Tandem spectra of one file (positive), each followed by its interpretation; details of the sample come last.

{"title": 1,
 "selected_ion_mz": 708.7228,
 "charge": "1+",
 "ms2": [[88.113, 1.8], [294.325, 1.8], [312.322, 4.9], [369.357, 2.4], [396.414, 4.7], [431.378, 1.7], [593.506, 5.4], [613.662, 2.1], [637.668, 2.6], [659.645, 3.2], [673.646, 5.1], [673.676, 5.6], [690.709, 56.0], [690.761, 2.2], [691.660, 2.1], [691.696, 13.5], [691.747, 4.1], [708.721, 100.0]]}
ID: C46H94NO3+; most likely C46H93NO3 as [M+H]+. No structure assigned. Class: Sphingolipids. Retention time: 583 s.
Peaks: 708.721 C46H94NO3+ precursor; 691.696 C46H91O3+; 690.709 C46H92NO2+; 637.668 C46H85+

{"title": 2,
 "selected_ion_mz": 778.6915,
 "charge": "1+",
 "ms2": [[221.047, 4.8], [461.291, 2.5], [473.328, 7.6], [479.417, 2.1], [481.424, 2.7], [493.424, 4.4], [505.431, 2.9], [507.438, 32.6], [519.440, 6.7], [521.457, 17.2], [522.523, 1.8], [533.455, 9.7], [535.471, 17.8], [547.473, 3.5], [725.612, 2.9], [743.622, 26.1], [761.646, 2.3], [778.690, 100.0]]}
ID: Level 3: TG 45:2 | C48H88O6 | [M+NH4]+. Sum composition; the individual chains are not resolved. Retention time: 583 s.
Peaks: 778.690 C48H92NO6+ precursor; 547.473 C35H63O4+; 535.471 C34H63O4+; 533.455 C34H61O4+; 522.523 C34H68NO2+; 521.457 C33H61O4+; 519.440 C33H59O4+; 507.438 C32H59O4+; 493.424 C31H57O4+; 481.424 C30H57O4+

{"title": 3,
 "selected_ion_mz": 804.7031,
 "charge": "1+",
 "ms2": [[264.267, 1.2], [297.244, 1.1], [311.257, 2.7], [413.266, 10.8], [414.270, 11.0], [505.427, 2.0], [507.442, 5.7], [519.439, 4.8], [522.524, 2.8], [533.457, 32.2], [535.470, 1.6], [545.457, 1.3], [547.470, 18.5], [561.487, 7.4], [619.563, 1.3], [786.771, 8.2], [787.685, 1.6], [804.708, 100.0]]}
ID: Level 3: TG 47:3 | C50H90O6 | [M+NH4]+. Only the total of carbons and double bonds is known. Retention time: 589 s.
Peaks: 804.708 C50H94NO6+ precursor; 787.685 C50H91O6+; 619.563 C40H75O4+; 561.487 C36H65O4+; 547.470 C35H63O4+; 545.457 C35H61O4+; 535.470 C34H63O4+; 533.457 C34H61O4+; 522.524 C34H68NO2+; 519.439 C33H59O4+; 507.442 C32H59O4+; 505.427 C32H57O4+; 413.266 C26H37O4+; 311.257 C19H35O3+

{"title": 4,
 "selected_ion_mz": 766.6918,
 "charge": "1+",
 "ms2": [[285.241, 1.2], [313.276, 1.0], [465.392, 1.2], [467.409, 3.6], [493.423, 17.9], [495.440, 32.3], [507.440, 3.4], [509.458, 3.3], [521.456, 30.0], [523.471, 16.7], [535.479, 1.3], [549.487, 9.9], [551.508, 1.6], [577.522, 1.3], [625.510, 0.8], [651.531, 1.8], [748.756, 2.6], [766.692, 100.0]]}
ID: Level 3: TG 44:1 | C47H88O6 | [M+NH4]+. Retention time: 590 s.
Peaks: 766.692 C47H92NO6+ precursor; 577.522 C37H69O4+; 549.487 C35H65O4+; 523.471 C33H63O4+; 521.456 C33H61O4+; 509.458 C32H61O4+; 507.440 C32H59O4+; 495.440 C31H59O4+; 493.423 C31H57O4+; 467.409 C29H55O4+

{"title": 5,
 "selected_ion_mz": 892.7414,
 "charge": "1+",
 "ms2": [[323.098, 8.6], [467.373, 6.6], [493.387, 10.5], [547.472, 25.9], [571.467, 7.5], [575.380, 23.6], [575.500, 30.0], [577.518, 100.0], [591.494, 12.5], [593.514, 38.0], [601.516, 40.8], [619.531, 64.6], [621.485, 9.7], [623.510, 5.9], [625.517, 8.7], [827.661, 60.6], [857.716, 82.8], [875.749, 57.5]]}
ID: triacylglycerol; TG 54:8; C57H94O6; [M+NH4]+. Retention time: 591 s.
Peaks: 625.517 C41H69O4+; 621.485 C41H65O4+; 619.531 C39H71O5+; 601.516 C39H69O4+; 593.514 C37H69O5+; 577.518 C37H69O4+; 575.500 C37H67O4+; 547.472 C35H63O4+; 493.387 C30H53O5+; 467.373 C28H51O5+

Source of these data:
Sample origin: Mus musculus
Sample: genotype: RAGE knockout; method: QTOF positive mode; material: macrophages
Study: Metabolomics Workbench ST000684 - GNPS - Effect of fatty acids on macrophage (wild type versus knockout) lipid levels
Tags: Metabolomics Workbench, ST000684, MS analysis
